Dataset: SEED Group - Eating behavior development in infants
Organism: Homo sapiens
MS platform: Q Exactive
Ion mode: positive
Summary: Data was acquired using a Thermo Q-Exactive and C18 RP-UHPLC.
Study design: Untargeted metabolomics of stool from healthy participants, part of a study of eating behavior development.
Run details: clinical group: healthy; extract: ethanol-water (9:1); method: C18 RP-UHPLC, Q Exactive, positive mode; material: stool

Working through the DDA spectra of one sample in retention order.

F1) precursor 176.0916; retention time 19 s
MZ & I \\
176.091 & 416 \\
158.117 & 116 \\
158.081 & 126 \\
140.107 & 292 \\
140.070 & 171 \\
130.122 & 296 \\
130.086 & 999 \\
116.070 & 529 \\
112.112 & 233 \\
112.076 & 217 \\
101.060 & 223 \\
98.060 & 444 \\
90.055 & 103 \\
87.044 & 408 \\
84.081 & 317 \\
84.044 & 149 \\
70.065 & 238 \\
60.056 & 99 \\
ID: Ion C7H14NO4+, likely [M+H]+ of C7H13NO4; structure open. Likely class: Carboxylic acids and derivatives.
Candidates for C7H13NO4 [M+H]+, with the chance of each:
- CC(CC(=O)O)NC(C)C(=O)O 14%
- none of these 86%
Peak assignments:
- 70.065 C4H8N+ (loss of C3H6O4)
- 84.044 C4H6NO+ (loss of C3H8O3)
- 84.081 C5H10N+ (loss of C2H4O4)
- 87.044 C4H7O2+ (loss of C3H7NO2)
- 90.055 C3H8NO2+ (loss of C4H6O2)
- 98.060 C5H8NO+ (loss of C2H6O3)
- 101.060 C5H9O2+ (loss of C2H5NO2)
- 112.076 C6H10NO+ (loss of CH2O2 + H2O)
- 116.070 C5H10NO2+ (loss of C2H4O2)
- 130.086 C6H12NO2+ (loss of CH2O2)
- 140.070 C7H10NO2+ (loss of 2 H2O)
- 158.081 C7H12NO3+ (loss of H2O)
- 176.091 C7H14NO4+ precursor

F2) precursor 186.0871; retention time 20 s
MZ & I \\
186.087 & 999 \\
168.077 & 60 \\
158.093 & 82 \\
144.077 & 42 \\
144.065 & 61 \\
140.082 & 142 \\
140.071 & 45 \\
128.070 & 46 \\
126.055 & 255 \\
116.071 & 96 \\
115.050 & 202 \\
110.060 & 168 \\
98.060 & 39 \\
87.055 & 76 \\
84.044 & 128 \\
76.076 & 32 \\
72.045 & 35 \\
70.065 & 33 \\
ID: Tentative composition C7H12N3O3+.
Peak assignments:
- 70.065 C4H8N+ (loss of C3H4N2O3)
- 72.045 C3H6NO+ (loss of C4H6N2O2)
- 76.076 C3H10NO+ (loss of C4H2N2O2)
- 84.044 C4H6NO+ (loss of C3H6N2O2)
- 87.055 C3H7N2O+ (loss of C4H5NO2)
- 98.060 C5H8NO+ (loss of C2H4N2O2)
- 110.060 C6H8NO+ (loss of CH4N2O2)
- 115.050 C4H7N2O2+ (loss of C3H5NO)
- 116.071 C5H10NO2+ (loss of C2H2N2O)
- 126.055 C6H8NO2+ (loss of CH4N2O)
- 128.070 C6H10NO2+ (loss of CH2N2O)
- 140.082 C6H10N3O+ (loss of CH2O2)
- 144.065 C6H10NO3+ (loss of CH2N2)
- 144.077 C5H10N3O2+ (loss of C2H2O)
- 158.093 C6H12N3O2+ (loss of CO)
- 168.077 C7H10N3O2+ (loss of H2O)
- 186.087 C7H12N3O3+ precursor

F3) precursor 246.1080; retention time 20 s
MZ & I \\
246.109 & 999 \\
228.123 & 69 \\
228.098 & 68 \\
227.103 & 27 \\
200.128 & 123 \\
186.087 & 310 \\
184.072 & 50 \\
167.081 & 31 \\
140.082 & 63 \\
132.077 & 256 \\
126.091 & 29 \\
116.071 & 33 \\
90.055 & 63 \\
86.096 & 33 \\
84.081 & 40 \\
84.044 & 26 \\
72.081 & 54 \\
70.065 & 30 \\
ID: Ion formula C9H16N3O5+; adduct and structure open.
Peak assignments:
- 70.065 C4H8N+ (loss of C5H8N2O5)
- 72.081 C4H10N+ (loss of C5H6N2O5)
- 84.044 C4H6NO+ (loss of C5H10N2O4)
- 84.081 C5H10N+ (loss of C4H6N2O5)
- 86.096 C5H12N+ (loss of C4H4N2O5)
- 90.055 C3H8NO2+ (loss of C6H8N2O3)
- 116.071 C5H10NO2+ (loss of C4H6N2O3)
- 126.091 C7H12NO+ (loss of C2H4N2O4)
- 132.077 C4H10N3O2+ (loss of C5H6O3)
- 140.082 C6H10N3O+ (loss of C3H6O4)
- 167.081 C8H11N2O2+ (loss of CH5NO3)
- 184.072 C7H10N3O3+ (loss of C2H6O2)
- 186.087 C7H12N3O3+ (loss of C2H4O2)
- 228.098 C9H14N3O4+ (loss of H2O)
- 246.109 C9H16N3O5+ precursor

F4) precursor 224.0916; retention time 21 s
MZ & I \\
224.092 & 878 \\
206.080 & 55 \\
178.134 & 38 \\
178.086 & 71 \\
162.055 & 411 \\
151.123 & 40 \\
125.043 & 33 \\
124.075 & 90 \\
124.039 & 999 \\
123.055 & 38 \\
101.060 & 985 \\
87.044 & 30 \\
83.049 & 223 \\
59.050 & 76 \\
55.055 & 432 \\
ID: Ion C11H14NO4+, likely [M]+ of C11H14NO4; structure open.
Candidates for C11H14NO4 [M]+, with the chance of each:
- O=C(O)CCCC[n+]1cccc(C(=O)O)c1 (in silico) 21%
- none of these 79%
Peak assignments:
- 55.055 C4H7+ (loss of C7H7NO4)
- 59.050 C3H7O+ (loss of C8H7NO3)
- 83.049 C5H7O+ (loss of C6H7NO3)
- 101.060 C5H9O2+ (loss of C6H5NO2)
- 124.039 C6H6NO2+ (loss of C5H8O2)
- 124.075 C7H10NO+ (loss of C4H4O3)
- 162.055 C9H8NO2+ (loss of C2H6O2)
- 178.086 C10H12NO2+ (loss of CH2O2)
- 224.092 C11H14NO4+ precursor

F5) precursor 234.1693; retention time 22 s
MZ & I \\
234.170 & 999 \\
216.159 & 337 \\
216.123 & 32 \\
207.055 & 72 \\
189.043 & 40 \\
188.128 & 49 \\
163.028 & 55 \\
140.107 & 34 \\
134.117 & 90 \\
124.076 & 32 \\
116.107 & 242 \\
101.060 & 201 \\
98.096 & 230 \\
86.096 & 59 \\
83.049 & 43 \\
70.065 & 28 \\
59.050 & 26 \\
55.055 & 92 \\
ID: Ion C11H24NO4+, likely [M+H]+ of C11H23NO4; structure open.
Candidates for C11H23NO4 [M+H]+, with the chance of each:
- CC(O)CN(CCCCC(=O)O)CC(C)O (in silico) 11%
- none of these 89%
Peak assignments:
- 55.055 C4H7+ (loss of C7H17NO4)
- 59.050 C3H7O+ (loss of C8H17NO3)
- 70.065 C4H8N+ (loss of C7H16O4)
- 83.049 C5H7O+ (loss of C6H17NO3)
- 86.096 C5H12N+ (loss of C6H12O4)
- 98.096 C6H12N+ (loss of C5H12O4)
- 101.060 C5H9O2+ (loss of C6H15NO2)
- 116.107 C6H14NO+ (loss of C5H10O3)
- 124.076 C7H10NO+ (loss of C4H14O3)
- 134.117 C6H16NO2+ (loss of C5H8O2)
- 140.107 C8H14NO+ (loss of C3H10O3)
- 188.128 C9H18NO3+ (loss of C2H6O)
- 216.159 C11H22NO3+ (loss of H2O)
- 234.170 C11H24NO4+ precursor

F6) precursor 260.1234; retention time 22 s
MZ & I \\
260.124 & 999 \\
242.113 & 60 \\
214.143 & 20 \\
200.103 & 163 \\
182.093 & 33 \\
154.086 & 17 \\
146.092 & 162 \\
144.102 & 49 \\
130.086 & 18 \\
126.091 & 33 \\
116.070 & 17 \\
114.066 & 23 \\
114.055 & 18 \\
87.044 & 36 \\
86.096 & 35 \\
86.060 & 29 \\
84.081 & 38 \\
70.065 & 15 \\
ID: Ion formula C10H18N3O5+; adduct and structure open.
Peak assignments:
- 70.065 C4H8N+ (loss of C6H10N2O5)
- 84.081 C5H10N+ (loss of C5H8N2O5)
- 86.060 C4H8NO+ (loss of C6H10N2O4)
- 86.096 C5H12N+ (loss of C5H6N2O5)
- 87.044 C4H7O2+ (loss of C6H11N3O3)
- 114.055 C5H8NO2+ (loss of C5H10N2O3)
- 114.066 C4H8N3O+ (loss of C6H10O4)
- 116.070 C5H10NO2+ (loss of C5H8N2O3)
- 126.091 C7H12NO+ (loss of C3H6N2O4)
- 130.086 C6H12NO2+ (loss of C4H6N2O3)
- 144.102 C7H14NO2+ (loss of C3H4N2O3)
- 146.092 C5H12N3O2+ (loss of C5H6O3)
- 154.086 C8H12NO2+ (loss of C2H6N2O3)
- 182.093 C8H12N3O2+ (loss of C2H6O3)
- 200.103 C8H14N3O3+ (loss of C2H4O2)
- 242.113 C10H16N3O4+ (loss of H2O)
- 260.124 C10H18N3O5+ precursor

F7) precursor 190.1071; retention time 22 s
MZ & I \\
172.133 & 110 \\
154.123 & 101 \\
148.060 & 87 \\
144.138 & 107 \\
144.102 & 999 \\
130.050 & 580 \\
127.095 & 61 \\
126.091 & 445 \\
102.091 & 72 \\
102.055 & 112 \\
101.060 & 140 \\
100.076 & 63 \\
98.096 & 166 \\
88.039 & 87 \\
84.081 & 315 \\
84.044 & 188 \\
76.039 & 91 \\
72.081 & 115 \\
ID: Ion formula C8H16NO4+; adduct and structure open.
Peak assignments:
- 72.081 C4H10N+ (loss of C4H6O4)
- 76.039 C2H6NO2+ (loss of C6H10O2)
- 84.044 C4H6NO+ (loss of C4H10O3)
- 84.081 C5H10N+ (loss of C3H6O4)
- 88.039 C3H6NO2+ (loss of C5H10O2)
- 98.096 C6H12N+ (loss of C2H4O4)
- 100.076 C5H10NO+ (loss of C3H6O3)
- 101.060 C5H9O2+ (loss of C3H7NO2)
- 102.055 C4H8NO2+ (loss of C4H8O2)
- 102.091 C5H12NO+ (loss of C3H4O3)
- 126.091 C7H12NO+ (loss of CH2O2 + H2O)
- 130.050 C5H8NO3+ (loss of C3H8O)
- 144.102 C7H14NO2+ (loss of CH2O2)
- 148.060 C5H10NO4+ (loss of C3H6)

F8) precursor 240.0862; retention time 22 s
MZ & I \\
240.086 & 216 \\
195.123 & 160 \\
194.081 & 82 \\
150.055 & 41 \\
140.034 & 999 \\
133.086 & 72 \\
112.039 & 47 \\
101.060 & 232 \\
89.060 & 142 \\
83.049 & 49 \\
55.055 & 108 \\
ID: Ion C11H14NO5+, likely [M+H]+ of C11H13NO5; structure open.
Peak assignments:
- 55.055 C4H7+ (loss of C7H7NO5)
- 83.049 C5H7O+ (loss of C6H7NO4)
- 89.060 C4H9O2+ (loss of C7H5NO3)
- 101.060 C5H9O2+ (loss of C6H5NO3)
- 112.039 C5H6NO2+ (loss of C6H8O3)
- 140.034 C6H6NO3+ (loss of C5H8O2)
- 150.055 C8H8NO2+ (loss of C3H6O3)
- 194.081 C10H12NO3+ (loss of CH2O2)
- 240.086 C11H14NO5+ precursor

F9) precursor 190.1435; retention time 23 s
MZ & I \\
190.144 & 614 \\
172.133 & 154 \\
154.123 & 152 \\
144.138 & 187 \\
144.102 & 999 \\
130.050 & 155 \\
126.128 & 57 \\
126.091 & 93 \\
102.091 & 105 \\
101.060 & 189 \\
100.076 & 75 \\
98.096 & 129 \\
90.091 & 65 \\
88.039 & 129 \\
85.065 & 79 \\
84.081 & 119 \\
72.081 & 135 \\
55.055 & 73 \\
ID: Ion C9H20NO3+, likely [M+H]+ of C9H19NO3; structure open.
Peak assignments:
- 55.055 C4H7+ (loss of C5H13NO3)
- 72.081 C4H10N+ (loss of C5H10O3)
- 84.081 C5H10N+ (loss of C4H10O3)
- 85.065 C5H9O+ (loss of C4H11NO2)
- 88.039 C3H6NO2+ (loss of C6H14O)
- 90.091 C4H12NO+ (loss of C5H8O2)
- 98.096 C6H12N+ (loss of C3H8O3)
- 100.076 C5H10NO+ (loss of C4H10O2)
- 101.060 C5H9O2+ (loss of C4H11NO)
- 102.091 C5H12NO+ (loss of C4H8O2)
- 126.091 C7H12NO+ (loss of C2H8O2)
- 126.128 C8H16N+ (loss of CH2O2 + H2O)
- 144.102 C7H14NO2+ (loss of C2H6O)
- 144.138 C8H18NO+ (loss of CH2O2)
- 154.123 C9H16NO+ (loss of 2 H2O)
- 172.133 C9H18NO2+ (loss of H2O)
- 190.144 C9H20NO3+ precursor

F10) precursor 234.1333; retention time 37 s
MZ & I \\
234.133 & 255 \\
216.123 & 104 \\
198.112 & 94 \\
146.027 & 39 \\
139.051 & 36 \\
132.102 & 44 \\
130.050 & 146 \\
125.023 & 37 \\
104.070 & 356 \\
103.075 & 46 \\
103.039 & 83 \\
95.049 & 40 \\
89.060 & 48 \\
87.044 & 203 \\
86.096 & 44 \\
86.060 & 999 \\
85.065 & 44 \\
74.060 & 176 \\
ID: Putatively Hopantenic acid (C10H19NO5, [M+H]+): CC(C)(CO)C(O)C(=O)NCCCC(=O)O. Compound class: Organic acids and derivatives / Carboxylic acids and derivatives.
Peak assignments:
- 85.065 C5H9O+ (loss of C5H11NO4)
- 86.060 C4H8NO+ (loss of C6H12O4)
- 87.044 C4H7O2+ (loss of C6H13NO3)
- 95.049 C6H7O+ (loss of C4H13NO4)
- 103.075 C5H11O2+ (loss of C5H9NO3)
- 104.070 C4H10NO2+ (loss of C6H10O3)
- 130.050 C5H8NO3+ (loss of C5H12O2)
- 198.112 C10H16NO3+ (loss of 2 H2O)
- 216.123 C10H18NO4+ (loss of H2O)
- 234.133 C10H20NO5+ precursor

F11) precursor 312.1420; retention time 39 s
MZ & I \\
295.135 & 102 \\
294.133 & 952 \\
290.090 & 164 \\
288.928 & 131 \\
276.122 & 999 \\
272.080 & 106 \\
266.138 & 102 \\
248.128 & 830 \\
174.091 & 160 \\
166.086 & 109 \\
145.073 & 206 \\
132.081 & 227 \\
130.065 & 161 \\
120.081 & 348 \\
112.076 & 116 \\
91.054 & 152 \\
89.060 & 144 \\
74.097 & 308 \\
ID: Ion C15H22NO6+, likely [M+H]+ of C15H21NO6; structure open.
Candidates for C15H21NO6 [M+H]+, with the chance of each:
- CC1OC(O)(CNC(Cc2ccccc2)C(=O)O)C(O)C1O (in silico) 13%
- none of these 87%
Peak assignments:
- 74.097 C4H12N+
- 89.060 C4H9O2+
- 91.054 C7H7+
- 112.076 C6H10NO+
- 120.081 C8H10N+ (loss of C7H12O6)
- 130.065 C9H8N+ (loss of C6H14O6)
- 132.081 C9H10N+ (loss of C6H12O6)
- 166.086 C9H12NO2+ (loss of C6H10O4)
- 174.091 C11H12NO+ (loss of C4H10O5)
- 248.128 C14H18NO3+ (loss of CH2O2 + H2O)
- 266.138 C14H20NO4+ (loss of CH2O2)
- 276.122 C15H18NO4+ (loss of 2 H2O)
- 294.133 C15H20NO5+ (loss of H2O)

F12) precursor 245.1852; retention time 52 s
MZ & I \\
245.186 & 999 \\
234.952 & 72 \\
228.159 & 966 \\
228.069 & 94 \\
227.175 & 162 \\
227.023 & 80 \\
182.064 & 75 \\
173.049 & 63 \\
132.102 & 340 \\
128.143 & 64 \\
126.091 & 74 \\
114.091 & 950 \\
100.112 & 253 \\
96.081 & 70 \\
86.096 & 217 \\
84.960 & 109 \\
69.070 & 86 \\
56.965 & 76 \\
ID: Ion C12H25N2O3+, likely [M+H]+ of C12H24N2O3; structure open.
Candidates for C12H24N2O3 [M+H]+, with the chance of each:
- N-(6-aminohexanoyl)-6-aminohexanoic acid, NCCCCCC(=O)NCCCCCC(=O)O 48%
- 2-(6-aminohexanoylamino)-4-methylpentanoic acid, CC(C)CC(NC(=O)CCCCCN)C(=O)O 9%
- none of these 43%
Peak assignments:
- 69.070 C5H9+ (loss of C7H16N2O3)
- 86.096 C5H12N+ (loss of C7H13NO3)
- 96.081 C6H10N+ (loss of C6H15NO3)
- 100.112 C6H14N+ (loss of C6H11NO3)
- 114.091 C6H12NO+ (loss of C6H13NO2)
- 126.091 C7H12NO+ (loss of C5H13NO2)
- 128.143 C8H18N+ (loss of C4H7NO3)
- 132.102 C6H14NO2+ (loss of C6H11NO)
- 227.175 C12H23N2O2+ (loss of H2O)
- 228.159 C12H22NO3+ (loss of NH3)
- 245.186 C12H25N2O3+ precursor

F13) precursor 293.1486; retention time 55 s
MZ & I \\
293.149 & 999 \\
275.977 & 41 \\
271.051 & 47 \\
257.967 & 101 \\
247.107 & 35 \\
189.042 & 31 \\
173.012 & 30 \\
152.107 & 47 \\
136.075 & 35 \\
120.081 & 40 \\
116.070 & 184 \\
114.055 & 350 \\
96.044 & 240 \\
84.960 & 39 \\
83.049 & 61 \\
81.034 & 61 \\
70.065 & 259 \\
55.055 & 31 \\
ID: Ion C15H21N2O4+; neutral C15H20N2O4, RDBE 7; structure open.
Peak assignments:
- 55.055 C4H7+
- 70.065 C4H8N+
- 81.034 C5H5O+
- 83.049 C5H7O+
- 96.044 C5H6NO+ (loss of C10H15NO3)
- 114.055 C5H8NO2+ (loss of C10H13NO2)
- 116.070 C5H10NO2+ (loss of C10H11NO2)
- 120.081 C8H10N+ (loss of C7H11NO4)
- 136.075 C8H10NO+ (loss of C7H11NO3)
- 152.107 C9H14NO+ (loss of C6H7NO3)
- 247.107 C13H15N2O3+ (loss of C2H6O)
- 293.149 C15H21N2O4+ precursor

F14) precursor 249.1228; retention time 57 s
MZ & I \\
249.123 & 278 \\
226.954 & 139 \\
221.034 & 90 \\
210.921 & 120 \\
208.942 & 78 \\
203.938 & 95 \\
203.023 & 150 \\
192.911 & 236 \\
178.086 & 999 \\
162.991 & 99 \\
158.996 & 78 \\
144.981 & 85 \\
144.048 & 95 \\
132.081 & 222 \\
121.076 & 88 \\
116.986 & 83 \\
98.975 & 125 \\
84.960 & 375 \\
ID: Ion C13H17N2O3+, likely [M+H]+ of C13H16N2O3; structure open.
Peak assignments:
- 121.076 C7H9N2+ (loss of C6H8O3)
- 132.081 C9H10N+ (loss of C4H7NO3)
- 178.086 C10H12NO2+ (loss of C3H5NO)
- 249.123 C13H17N2O3+ precursor

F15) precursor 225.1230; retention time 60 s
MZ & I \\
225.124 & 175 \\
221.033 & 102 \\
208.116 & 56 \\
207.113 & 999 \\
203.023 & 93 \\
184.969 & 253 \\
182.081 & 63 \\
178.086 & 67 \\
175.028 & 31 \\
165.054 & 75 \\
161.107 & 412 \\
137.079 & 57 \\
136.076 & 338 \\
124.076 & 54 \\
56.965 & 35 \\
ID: Ion C11H17N2O3+, likely [M+H]+ of C11H16N2O3; structure open.
Peak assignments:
- 124.076 C7H10NO+ (loss of C4H7NO2)
- 136.076 C8H10NO+ (loss of C3H7NO2)
- 161.107 C10H13N2+ (loss of CH2O2 + H2O)
- 165.054 C9H9O3+ (loss of C2H8N2)
- 178.086 C10H12NO2+ (loss of CH5NO)
- 182.081 C9H12NO3+ (loss of C2H5N)
- 207.113 C11H15N2O2+ (loss of H2O)
- 225.124 C11H17N2O3+ precursor

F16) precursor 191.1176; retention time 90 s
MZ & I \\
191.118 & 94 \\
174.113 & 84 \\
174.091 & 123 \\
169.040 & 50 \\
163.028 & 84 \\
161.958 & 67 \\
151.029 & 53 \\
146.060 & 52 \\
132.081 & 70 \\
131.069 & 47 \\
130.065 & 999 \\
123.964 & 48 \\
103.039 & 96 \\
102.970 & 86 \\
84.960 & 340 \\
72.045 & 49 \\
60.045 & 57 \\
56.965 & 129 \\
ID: Ion formula C11H15N2O+; adduct and structure open. Likely class: Indoles and derivatives.
Peak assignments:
- 60.045 C2H6NO+ (loss of C9H9N)
- 72.045 C3H6NO+ (loss of C8H9N)
- 130.065 C9H8N+ (loss of C2H7NO)
- 132.081 C9H10N+ (loss of C2H5NO)
- 146.060 C9H8NO+ (loss of C2H7N)
- 174.091 C11H12NO+ (loss of NH3)
- 191.118 C11H15N2O+ precursor

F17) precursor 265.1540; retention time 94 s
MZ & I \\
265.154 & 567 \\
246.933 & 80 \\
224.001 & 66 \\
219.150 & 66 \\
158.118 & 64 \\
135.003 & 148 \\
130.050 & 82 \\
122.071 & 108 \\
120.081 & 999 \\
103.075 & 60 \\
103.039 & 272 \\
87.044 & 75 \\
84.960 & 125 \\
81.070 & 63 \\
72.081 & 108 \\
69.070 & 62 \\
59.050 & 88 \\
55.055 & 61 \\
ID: Ion C14H21N2O3+, likely [M+H]+ of C14H20N2O3; structure open. Likely class: Carboxylic acids and derivatives.
Candidates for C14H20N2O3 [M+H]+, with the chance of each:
- Phenylalanylvaline, CC(C)C(NC(=O)C(N)Cc1ccccc1)C(=O)O 28%
- CC(C)C(NC(=O)CNCc1ccccc1)C(=O)O 9%
- none of these 63%
Peak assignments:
- 55.055 C4H7+
- 59.050 C3H7O+
- 69.070 C5H9+ (loss of C9H12N2O3)
- 72.081 C4H10N+ (loss of C10H11NO3)
- 81.070 C6H9+ (loss of C8H12N2O3)
- 87.044 C4H7O2+ (loss of C10H14N2O)
- 103.039 C4H7O3+ (loss of C10H14N2)
- 103.075 C5H11O2+ (loss of C9H10N2O)
- 120.081 C8H10N+ (loss of C6H11NO3)
- 130.050 C5H8NO3+ (loss of C9H13N)
- 158.118 C8H16NO2+ (loss of C6H5NO)
- 219.150 C13H19N2O+ (loss of CH2O2)
- 265.154 C14H21N2O3+ precursor

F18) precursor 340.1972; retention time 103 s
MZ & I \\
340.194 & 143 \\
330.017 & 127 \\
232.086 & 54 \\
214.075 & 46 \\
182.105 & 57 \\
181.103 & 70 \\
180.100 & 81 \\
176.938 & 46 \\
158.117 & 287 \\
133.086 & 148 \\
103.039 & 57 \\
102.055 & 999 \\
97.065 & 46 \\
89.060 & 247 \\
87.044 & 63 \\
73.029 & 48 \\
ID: Ion C14H30NO8+, likely [M+H]+ of C14H29NO8; structure open. Likely class: Carboxylic acids and derivatives.
Candidates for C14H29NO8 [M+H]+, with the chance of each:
- NC(=O)COCCOCCOCCOCCOCCOCCO 30%
- CNC(=O)OCCOCCOCCOCCOCCOCCO 18%
- NCC(=O)OCCOCCOCCOCCOCCOCCO 17%
- none of these 35%
Peak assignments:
- 73.029 C3H5O2+
- 87.044 C4H7O2+
- 89.060 C4H9O2+
- 97.065 C6H9O+
- 102.055 C4H8NO2+
- 103.039 C4H7O3+
- 158.117 C8H16NO2+ (loss of C6H14O6)
- 340.194 C14H30NO8+ precursor

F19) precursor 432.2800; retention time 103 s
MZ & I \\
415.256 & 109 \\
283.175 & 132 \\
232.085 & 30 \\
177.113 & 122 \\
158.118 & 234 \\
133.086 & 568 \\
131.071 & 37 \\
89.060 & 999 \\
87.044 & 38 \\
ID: Ion formula C18H42NO10+; adduct and structure open. Likely class: Organooxygen compounds.
Peak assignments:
- 89.060 C4H9O2+
- 158.118 C8H16NO2+
- 177.113 C8H17O4+
- 283.175 C12H27O7+ (loss of C6H15NO3)

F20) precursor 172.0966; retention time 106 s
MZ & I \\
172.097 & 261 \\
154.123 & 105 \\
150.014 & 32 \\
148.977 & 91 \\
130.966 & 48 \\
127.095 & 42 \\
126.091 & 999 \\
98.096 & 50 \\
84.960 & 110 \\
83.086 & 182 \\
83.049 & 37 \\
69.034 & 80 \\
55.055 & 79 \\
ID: Ion C8H14NO3+, likely [M+H]+ of C8H13NO3; structure open. Likely class: Carboxylic acids and derivatives.
Candidates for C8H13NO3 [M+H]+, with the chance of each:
- Levetiracetam acid, CCC(C(=O)O)N1CCCC1=O 7%
- CC1(C)CC(=O)NC(C(=O)O)C1 (in silico) 3%
- none of these 90%
Peak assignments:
- 55.055 C4H7+ (loss of C4H7NO3)
- 69.034 C4H5O+ (loss of C4H9NO2)
- 83.086 C6H11+ (loss of C2H3NO3)
- 98.096 C6H12N+ (loss of C2H2O3)
- 126.091 C7H12NO+ (loss of CH2O2)
- 172.097 C8H14NO3+ precursor

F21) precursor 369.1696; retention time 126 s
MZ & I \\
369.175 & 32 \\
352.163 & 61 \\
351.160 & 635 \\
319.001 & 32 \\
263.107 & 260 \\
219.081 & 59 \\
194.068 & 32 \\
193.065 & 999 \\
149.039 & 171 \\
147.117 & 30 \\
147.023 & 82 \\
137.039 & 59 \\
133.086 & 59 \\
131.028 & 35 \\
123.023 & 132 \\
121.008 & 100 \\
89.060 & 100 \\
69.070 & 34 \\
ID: Formula only (level 4): ion C22H25O5+; adduct uncertain.
Peak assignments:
- 193.065 C14H9O+ (loss of C8H16O4)
- 219.081 C16H11O+ (loss of C6H14O4)
- 263.107 C18H15O2+ (loss of C4H10O3)
- 351.160 C22H23O4+ (loss of H2O)

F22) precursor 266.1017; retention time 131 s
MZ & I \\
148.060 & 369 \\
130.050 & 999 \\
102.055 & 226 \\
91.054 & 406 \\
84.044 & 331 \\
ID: [M+H]+, C13H15NO5, O=C(O)CCC(NC(=O)Cc1ccccc1)C(=O)O, N-Phenylacetylglutamic acid [level 2]. (Carboxylic acids and derivatives).
Peak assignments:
- 84.044 C4H6NO+ (loss of C9H10O4)
- 91.054 C7H7+ benzyl/tropylium
- 102.055 C4H8NO2+ (loss of C9H8O3)
- 130.050 C5H8NO3+ (loss of C8H8O2)
- 148.060 C5H10NO4+ (loss of C8H6O)

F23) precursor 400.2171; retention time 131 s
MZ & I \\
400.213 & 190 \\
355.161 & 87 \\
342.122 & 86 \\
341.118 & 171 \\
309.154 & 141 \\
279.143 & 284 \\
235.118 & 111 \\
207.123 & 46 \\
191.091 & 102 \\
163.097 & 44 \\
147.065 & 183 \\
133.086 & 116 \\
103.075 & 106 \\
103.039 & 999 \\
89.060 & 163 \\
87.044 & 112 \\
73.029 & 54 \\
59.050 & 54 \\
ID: Ion C16H34NO10+, likely [M+NH4]+ of C16H30O10; structure open. Likely class: Carboxylic acids and derivatives.
Candidates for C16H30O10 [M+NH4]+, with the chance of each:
- COC(=O)CCOCCOCCOCCOCCOCCOCC(=O)O 14%
- CCOC(=O)COCCOCCOCCOCCOCCOCC(=O)O (in silico) 11%
- none of these 75%
Peak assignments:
- 59.050 C3H7O+
- 73.029 C3H5O2+
- 87.044 C4H7O2+
- 89.060 C4H9O2+
- 103.039 C4H7O3+
- 103.075 C5H11O2+
- 147.065 C6H11O4+
- 163.097 C7H15O4+
- 191.091 C8H15O5+
- 207.123 C9H19O5+ (loss of C7H15NO5)
- 235.118 C10H19O6+ (loss of C6H15NO4)
- 279.143 C12H23O7+ (loss of C4H11NO3)
- 309.154 C13H25O8+ (loss of C3H9NO2)
- 355.161 C14H27O10+ (loss of C2H7N)
- 400.213 C16H34NO10+ precursor

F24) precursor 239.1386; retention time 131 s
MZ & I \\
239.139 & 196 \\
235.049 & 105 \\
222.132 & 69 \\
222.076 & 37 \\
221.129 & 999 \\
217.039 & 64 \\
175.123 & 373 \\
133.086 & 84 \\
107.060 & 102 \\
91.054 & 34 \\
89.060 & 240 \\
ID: Ion C12H19N2O3+, likely [M+H]+ of C12H18N2O3; structure open. Likely class: Carboxylic acids and derivatives.
Peak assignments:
- 107.060 C6H7N2+ (loss of C6H12O3)
- 175.123 C11H15N2+ (loss of CH2O2 + H2O)
- 221.129 C12H17N2O2+ (loss of H2O)
- 239.139 C12H19N2O3+ precursor

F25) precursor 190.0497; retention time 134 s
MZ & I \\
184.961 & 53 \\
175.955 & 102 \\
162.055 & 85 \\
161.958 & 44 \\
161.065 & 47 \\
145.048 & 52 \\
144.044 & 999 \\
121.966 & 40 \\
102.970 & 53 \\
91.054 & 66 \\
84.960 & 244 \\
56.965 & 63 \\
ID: Ion C10H8NO3+, likely [M+H]+ of C10H7NO3; structure open.
Candidates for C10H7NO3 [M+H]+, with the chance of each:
- 3-Indoleglyoxylic acid, O=C(O)C(=O)c1c[nH]c2ccccc12 33%
- 8-hydroxy-2-quinolinecarboxylic acid, O=C(O)c1ccc2cccc(O)c2n1 5%
- Kynurenic acid, O=C(O)c1cc(=O)c2ccccc2[nH]1 4%
- none of these 58%
Peak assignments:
- 91.054 C7H7+ (loss of C3HNO3)
- 144.044 C9H6NO+ (loss of CH2O2)
- 162.055 C9H8NO2+ (loss of CO)

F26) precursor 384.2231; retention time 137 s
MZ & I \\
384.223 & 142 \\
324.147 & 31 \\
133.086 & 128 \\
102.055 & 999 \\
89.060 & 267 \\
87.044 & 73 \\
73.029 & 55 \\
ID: Ion C16H34NO9+, likely [M+H]+ of C16H33NO9; structure open. Likely class: Carboxylic acids and derivatives.
Candidates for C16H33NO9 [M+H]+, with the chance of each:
- CNC(=O)OCCOCCOCCOCCOCCOCCOCCO 24%
- NC(=O)COCCOCCOCCOCCOCCOCCOCCO (in silico) 12%
- none of these 64%
Peak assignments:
- 73.029 C3H5O2+
- 87.044 C4H7O2+
- 89.060 C4H9O2+
- 102.055 C4H8NO2+
- 384.223 C16H34NO9+ precursor

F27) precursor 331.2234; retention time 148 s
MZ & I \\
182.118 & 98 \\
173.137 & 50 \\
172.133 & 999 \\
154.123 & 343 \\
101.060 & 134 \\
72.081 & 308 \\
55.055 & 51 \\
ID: Ion C16H31N2O5+, likely [M+H]+ of C16H30N2O5; structure open. Likely class: Carboxylic acids and derivatives.
Peak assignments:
- 55.055 C4H7+
- 72.081 C4H10N+
- 101.060 C5H9O2+
- 154.123 C9H16NO+ (loss of C7H15NO4)
- 172.133 C9H18NO2+ (loss of C7H13NO3)
- 182.118 C10H16NO2+ (loss of C6H15NO3)

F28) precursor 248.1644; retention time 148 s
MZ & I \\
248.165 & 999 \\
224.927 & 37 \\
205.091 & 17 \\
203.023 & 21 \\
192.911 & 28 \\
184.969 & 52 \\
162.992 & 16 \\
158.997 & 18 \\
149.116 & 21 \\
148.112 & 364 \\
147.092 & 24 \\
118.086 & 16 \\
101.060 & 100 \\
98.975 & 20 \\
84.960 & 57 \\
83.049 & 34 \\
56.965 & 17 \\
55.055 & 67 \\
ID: Ion formula C15H22NO2+; adduct and structure open.
Peak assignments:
- 55.055 C4H7+ (loss of C11H15NO2)
- 83.049 C5H7O+ (loss of C10H15NO)
- 101.060 C5H9O2+ (loss of C10H13N)
- 118.086 C5H12NO2+ (loss of C10H10)
- 148.112 C10H14N+ (loss of C5H8O2)
- 248.165 C15H22NO2+ precursor

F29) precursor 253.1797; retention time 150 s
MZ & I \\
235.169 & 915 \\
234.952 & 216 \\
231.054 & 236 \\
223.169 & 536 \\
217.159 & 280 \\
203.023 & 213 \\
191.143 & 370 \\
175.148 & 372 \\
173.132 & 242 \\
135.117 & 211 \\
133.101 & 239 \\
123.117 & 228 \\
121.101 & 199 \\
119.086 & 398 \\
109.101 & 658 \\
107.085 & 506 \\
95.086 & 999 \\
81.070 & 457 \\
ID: Ion formula C15H25O3+; adduct and structure open.
Peak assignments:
- 81.070 C6H9+ (loss of C9H16O3)
- 95.086 C7H11+ (loss of C8H14O3)
- 107.085 C8H11+ (loss of C7H14O3)
- 109.101 C8H13+ (loss of C7H12O3)
- 119.086 C9H11+ (loss of C6H14O3)
- 121.101 C9H13+ (loss of C6H12O3)
- 123.117 C9H15+ (loss of C6H10O3)
- 135.117 C10H15+ (loss of C5H10O3)
- 173.132 C13H17+ (loss of C2H8O3)
- 175.148 C13H19+ (loss of C2H6O3)
- 191.143 C13H19O+ (loss of C2H6O2)
- 217.159 C15H21O+ (loss of 2 H2O)
- 223.169 C14H23O2+ (loss of CH2O)
- 235.169 C15H23O2+ (loss of H2O)
